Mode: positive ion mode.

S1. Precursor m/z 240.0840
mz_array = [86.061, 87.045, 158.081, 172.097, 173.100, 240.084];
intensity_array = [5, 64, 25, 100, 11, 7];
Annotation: Ion C9H15NNaO5+, likely [M+Na]+ of C9H15NO5; structure open. Class: Carboxylic acids and derivatives. This ion alone may not settle the call. (p = 0.91). Eluted at 5.8 min.
Fragment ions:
240.084 C9H15NNaO5+ (precursor)
172.097 C8H14NO3+ (loss of CHNaO2)
158.081 C7H12NO3+ (loss of C2H3NaO2)
87.045 C4H7O2+
86.061 C4H8NO+

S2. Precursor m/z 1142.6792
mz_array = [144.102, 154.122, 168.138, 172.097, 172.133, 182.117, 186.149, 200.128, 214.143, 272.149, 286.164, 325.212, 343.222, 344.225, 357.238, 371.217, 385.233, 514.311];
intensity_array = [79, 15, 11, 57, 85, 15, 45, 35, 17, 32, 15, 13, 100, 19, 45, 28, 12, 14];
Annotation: Level 3: related to the [M+NH4]+ ion of valinomycin, CC1OC(=O)C(C(C)C)NC(=O)C(C(C)C)OC(=O)C(C(C)C)NC(=O)C(C)OC(=O)C(C(C)C)NC(=O)C(C(C)C)OC(=O)C(C(C)C)NC(=O)C(C)OC(=O)C(C(C)C)NC(=O)C(C(C)C)OC(=O)C(C(C)C)NC1=O, with +CH2 (+14.0157 Da). That gives C55H92N6O18 ([M+NH4]+). Treat the relationship as a lead only. Eluted at 6.5 min.
Fragment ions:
385.233 C19H33N2O6+
371.217 C18H31N2O6+
357.238 C18H33N2O5+
343.222 C17H31N2O5+
325.212 C17H29N2O4+
286.164 C14H24NO5+
272.149 C13H22NO5+
214.143 C11H20NO3+
200.128 C10H18NO3+
186.149 C10H20NO2+
182.117 C10H16NO2+
172.133 C9H18NO2+
172.097 C8H14NO3+
168.138 C10H18NO+
154.122 C9H16NO+
144.102 C7H14NO2+

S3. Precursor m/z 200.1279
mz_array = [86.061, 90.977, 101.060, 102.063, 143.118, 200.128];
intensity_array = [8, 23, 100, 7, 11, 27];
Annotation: The ion is C10H18NO3+. (p = 0.98). Eluted at 7.7 min.
Fragment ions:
200.128 C10H18NO3+ (precursor)
101.060 C5H9O2+ (loss of C5H9NO)
86.061 C4H8NO+

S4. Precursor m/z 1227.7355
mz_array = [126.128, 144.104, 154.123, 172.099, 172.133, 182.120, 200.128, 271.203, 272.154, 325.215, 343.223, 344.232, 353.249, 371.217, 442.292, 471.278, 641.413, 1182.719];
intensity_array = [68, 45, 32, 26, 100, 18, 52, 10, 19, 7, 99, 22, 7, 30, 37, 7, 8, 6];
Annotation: C59H103N8O19+ fits the precursor and fragments; [M+NH4]+ of C59H99N7O19. Structure not assigned. Eluted at 5.1 min.
Fragment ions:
371.217 C18H31N2O6+
343.223 C17H31N2O5+
200.128 C10H18NO3+
172.133 C9H18NO2+
172.099 C11H12N2+•
154.123 C9H16NO+
126.128 C8H16N+

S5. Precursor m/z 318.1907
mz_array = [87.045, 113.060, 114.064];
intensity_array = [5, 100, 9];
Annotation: Ion C15H28NO6+, likely [M+NH4]+ of C15H24O6; structure open. (p = 0.96). Eluted at 6.3 min.
Fragment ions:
113.060 C6H9O2+
Candidates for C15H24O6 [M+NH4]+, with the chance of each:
23% 2-[2-(2-prop-2-enoyloxypropoxy)propoxy]propyl prop-2-enoate, C=CC(=O)OCC(C)OCC(C)OCC(C)OC(=O)C=C
13% C=CC(=O)OCC(C)OCC(C)OC(C)COC(=O)C=C
8% C=CC(=O)OC(C)COCC(C)OCC(C)OC(=O)C=C
3% C=CC(=O)OCC(C)OC(C)COCC(C)OC(=O)C=C
3% 3-[3-(3-prop-2-enoyloxypropoxy)propoxy]propyl prop-2-enoate, C=CC(=O)OCCCOCCCOCCCOC(=O)C=C
50% none of these

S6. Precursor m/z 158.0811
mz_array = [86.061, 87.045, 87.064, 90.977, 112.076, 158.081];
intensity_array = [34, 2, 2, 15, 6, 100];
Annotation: The ion is C7H12NO3+. (p = 1.00). Eluted at 5.0 min.
Fragment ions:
158.081 C7H12NO3+ (precursor)
112.076 C6H10NO+ (loss of CH2O2)
87.045 C4H7O2+ (loss of C3H5NO)
86.061 C4H8NO+ (loss of C3H4O2)

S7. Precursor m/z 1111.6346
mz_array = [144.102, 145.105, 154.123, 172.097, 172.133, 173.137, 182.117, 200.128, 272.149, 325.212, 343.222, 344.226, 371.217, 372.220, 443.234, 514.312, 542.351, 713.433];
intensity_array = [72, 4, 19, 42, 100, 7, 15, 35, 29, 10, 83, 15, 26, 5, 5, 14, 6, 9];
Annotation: Ion C54H91N6O18+, likely [M+H]+ of C54H90N6O18; structure open. (p = 0.92). Eluted at 6.0 min.
Fragment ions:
371.217 C18H31N2O6+
343.222 C17H31N2O5+
325.212 C17H29N2O4+
272.149 C13H22NO5+
200.128 C10H18NO3+
182.117 C10H16NO2+
172.133 C9H18NO2+
172.097 C8H14NO3+
154.123 C9H16NO+
144.102 C7H14NO2+
Candidates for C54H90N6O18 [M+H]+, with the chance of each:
30% valinomycin, CC1OC(=O)C(C(C)C)N=C(O)C(C(C)C)OC(=O)C(C(C)C)N=C(O)C(C)OC(=O)C(C(C)C)N=C(O)C(C(C)C)OC(=O)C(C(C)C)N=C(O)C(C)OC(=O)C(C(C)C)N=C(O)C(C(C)C)OC(=O)C(C(C)C)N=C1O
13% CC1OC(=O)C(C(C)C)NC(=O)C(C(C)C)NC(=O)C(C(C)C)OC(=O)C(C)OC(=O)C(C(C)C)NC(=O)C(C(C)C)OC(=O)C(C(C)C)NC(=O)C(C)OC(=O)C(C(C)C)NC(=O)C(C(C)C)OC(=O)C(C(C)C)NC1=O
10% CC1NC(=O)C(C(C)C)OC(=O)C(C(C)C)NC(=O)C(C(C)C)OC(=O)C(C)NC(=O)C(C(C)C)OC(=O)C(C(C)C)NC(=O)C(C(C)C)OC(=O)C(C)NC(=O)C(C(C)C)OC(=O)C(C(C)C)NC(=O)C(C(C)C)OC1=O (in silico)
47% none of these

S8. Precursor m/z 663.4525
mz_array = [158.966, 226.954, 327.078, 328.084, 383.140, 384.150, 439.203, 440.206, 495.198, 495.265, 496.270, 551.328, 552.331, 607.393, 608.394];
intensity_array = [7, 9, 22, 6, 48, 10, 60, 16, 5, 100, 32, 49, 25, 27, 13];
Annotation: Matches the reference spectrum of Tris(2,4-di-tert-butylphenyl)phosphate. Formula C42H63O4P, ion [M+H]+, structure CC(C)(C)c1ccc(OP(=O)(Oc2ccc(C(C)(C)C)cc2C(C)(C)C)Oc2ccc(C(C)(C)C)cc2C(C)(C)C)c(C(C)(C)C)c1. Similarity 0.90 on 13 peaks. Eluted at 7.3 min.
Fragment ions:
607.393 C38H56O4P+ (loss of C4H8)
551.328 C34H48O4P+
495.265 C30H40O4P+
439.203 C26H32O4P+
384.150 C22H25O4P+•
383.140 C22H24O4P+
327.078 C18H16O4P+

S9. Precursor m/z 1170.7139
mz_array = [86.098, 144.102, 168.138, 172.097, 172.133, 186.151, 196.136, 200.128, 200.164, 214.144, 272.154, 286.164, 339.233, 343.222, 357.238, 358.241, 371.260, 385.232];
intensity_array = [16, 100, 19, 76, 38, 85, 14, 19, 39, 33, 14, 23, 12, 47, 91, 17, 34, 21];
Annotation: Ion C57H100N7O18+, likely [M+NH4]+ of C57H96N6O18; structure open. (p = 0.97). Eluted at 7.5 min.
Fragment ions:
385.232 C19H33N2O6+
371.260 C13H35N6O6+
357.238 C18H33N2O5+
343.222 C17H31N2O5+
339.233 C23H31O2+
286.164 C14H24NO5+
214.144 C11H20NO3+
200.164 C11H22NO2+
200.128 C10H18NO3+
172.133 C9H18NO2+
172.097 C8H14NO3+
168.138 C10H18NO+
144.102 C7H14NO2+

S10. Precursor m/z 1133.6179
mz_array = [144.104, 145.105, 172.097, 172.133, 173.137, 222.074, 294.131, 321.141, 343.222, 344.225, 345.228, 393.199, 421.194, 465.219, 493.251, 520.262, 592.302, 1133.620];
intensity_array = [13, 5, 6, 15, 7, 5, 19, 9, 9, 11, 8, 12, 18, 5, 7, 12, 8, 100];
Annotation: Ion C54H90N6NaO18+, likely [M+Na]+ of C54H90N6O18; structure open. (p = 0.96). Eluted at 6.0 min.
Fragment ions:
1133.620 C54H90N6NaO18+ (precursor)
344.225 C13H31N5NaO4+
222.074 C9H13NNaO4+
172.133 C9H18NO2+
172.097 C8H14NO3+
Candidates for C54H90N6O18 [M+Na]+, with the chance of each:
11% valinomycin, CC1OC(=O)C(C(C)C)N=C(O)C(C(C)C)OC(=O)C(C(C)C)N=C(O)C(C)OC(=O)C(C(C)C)N=C(O)C(C(C)C)OC(=O)C(C(C)C)N=C(O)C(C)OC(=O)C(C(C)C)N=C(O)C(C(C)C)OC(=O)C(C(C)C)N=C1O
4% CC1OC(=O)C(C(C)C)NC(=O)C(C(C)C)NC(=O)C(C(C)C)OC(=O)C(C)OC(=O)C(C(C)C)NC(=O)C(C(C)C)OC(=O)C(C(C)C)NC(=O)C(C)OC(=O)C(C(C)C)NC(=O)C(C(C)C)OC(=O)C(C(C)C)NC1=O
3% CC1NC(=O)C(C(C)C)OC(=O)C(C(C)C)NC(=O)C(C(C)C)OC(=O)C(C)NC(=O)C(C(C)C)OC(=O)C(C(C)C)NC(=O)C(C(C)C)OC(=O)C(C)NC(=O)C(C(C)C)OC(=O)C(C(C)C)NC(=O)C(C(C)C)OC1=O (in silico)
82% none of these

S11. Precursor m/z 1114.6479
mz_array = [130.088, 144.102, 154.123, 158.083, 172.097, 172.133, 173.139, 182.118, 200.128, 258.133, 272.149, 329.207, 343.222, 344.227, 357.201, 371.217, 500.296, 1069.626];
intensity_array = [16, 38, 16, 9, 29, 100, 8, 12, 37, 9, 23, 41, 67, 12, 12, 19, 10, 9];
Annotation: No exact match. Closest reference: valinomycin, CC1OC(=O)C(C(C)C)NC(=O)C(C(C)C)OC(=O)C(C(C)C)NC(=O)C(C)OC(=O)C(C(C)C)NC(=O)C(C(C)C)OC(=O)C(C(C)C)NC(=O)C(C)OC(=O)C(C(C)C)NC(=O)C(C(C)C)OC(=O)C(C(C)C)NC1=O ([M+NH4]+ 1128.6650), shifted by -14.0157 (-CH2). So [M+NH4]+ of C53H88N6O18. Treat the relationship as a lead only. Eluted at 5.5 min.
Fragment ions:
1069.626 C52H89N6O17+ (loss of CH3NO)
371.217 C18H31N2O6+
357.201 C17H29N2O6+
343.222 C17H31N2O5+
329.207 C16H29N2O5+
272.149 C13H22NO5+
258.133 C12H20NO5+
200.128 C10H18NO3+
182.118 C10H16NO2+
172.133 C9H18NO2+
172.097 C8H14NO3+
154.123 C9H16NO+
144.102 C7H14NO2+

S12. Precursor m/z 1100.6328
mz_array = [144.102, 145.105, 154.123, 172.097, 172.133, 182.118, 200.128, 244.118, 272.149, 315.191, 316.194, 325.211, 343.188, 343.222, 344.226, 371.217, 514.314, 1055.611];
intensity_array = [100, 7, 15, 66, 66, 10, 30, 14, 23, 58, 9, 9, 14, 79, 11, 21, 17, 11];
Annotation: Ion C52H90N7O18+, likely [M+NH4]+ of C52H86N6O18; structure open. (p = 0.98). Eluted at 5.3 min.
Fragment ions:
1055.611 C51H87N6O17+ (loss of CH3NO)
371.217 C18H31N2O6+
343.222 C17H31N2O5+
315.191 C15H27N2O5+
272.149 C13H22NO5+
244.118 C11H18NO5+
200.128 C10H18NO3+
182.118 C10H16NO2+
172.133 C9H18NO2+
172.097 C8H14NO3+
154.123 C9H16NO+
144.102 C7H14NO2+
Candidates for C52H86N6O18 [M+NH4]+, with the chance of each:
13% Streptodepsipeptide P11B, CC1OC(=O)C(C(C)C)NC(=O)C(C)OC(=O)C(C(C)C)NC(=O)C(C(C)C)OC(=O)C(C(C)C)NC(=O)C(C)OC(=O)C(C(C)C)NC(=O)C(C(C)C)OC(=O)C(C(C)C)NC(=O)C(C)OC(=O)C(C(C)C)NC1=O
87% none of these

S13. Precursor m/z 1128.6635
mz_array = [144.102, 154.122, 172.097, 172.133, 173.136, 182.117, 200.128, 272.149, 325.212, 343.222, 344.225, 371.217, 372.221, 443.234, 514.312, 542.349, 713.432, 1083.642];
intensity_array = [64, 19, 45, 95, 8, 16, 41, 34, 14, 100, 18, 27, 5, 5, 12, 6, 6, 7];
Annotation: Level 2: valinomycin | C54H90N6O18 | [M+NH4]+ | CC1OC(=O)C(C(C)C)NC(=O)C(C(C)C)OC(=O)C(C(C)C)NC(=O)C(C)OC(=O)C(C(C)C)NC(=O)C(C(C)C)OC(=O)C(C(C)C)NC(=O)C(C)OC(=O)C(C(C)C)NC(=O)C(C(C)C)OC(=O)C(C(C)C)NC1=O. Eluted at 6.0 min.
Fragment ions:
1083.642 C53H91N6O17+ (loss of CH3NO)
371.217 C18H31N2O6+
343.222 C17H31N2O5+
325.212 C17H29N2O4+
272.149 C13H22NO5+
200.128 C10H18NO3+
182.117 C10H16NO2+
172.133 C9H18NO2+
172.097 C8H14NO3+
154.122 C9H16NO+
144.102 C7H14NO2+

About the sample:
Species: Rothia sp.
Instrument: Q-Exactive
Preparation in this study: Methanol extracts of Rothia isolates analysed by non-targeted LC-MS/MS on a Q-Exactive.
Sample metadata: extract: methanol; strain: isolate 4
Project: Rothia Isolates
Accession: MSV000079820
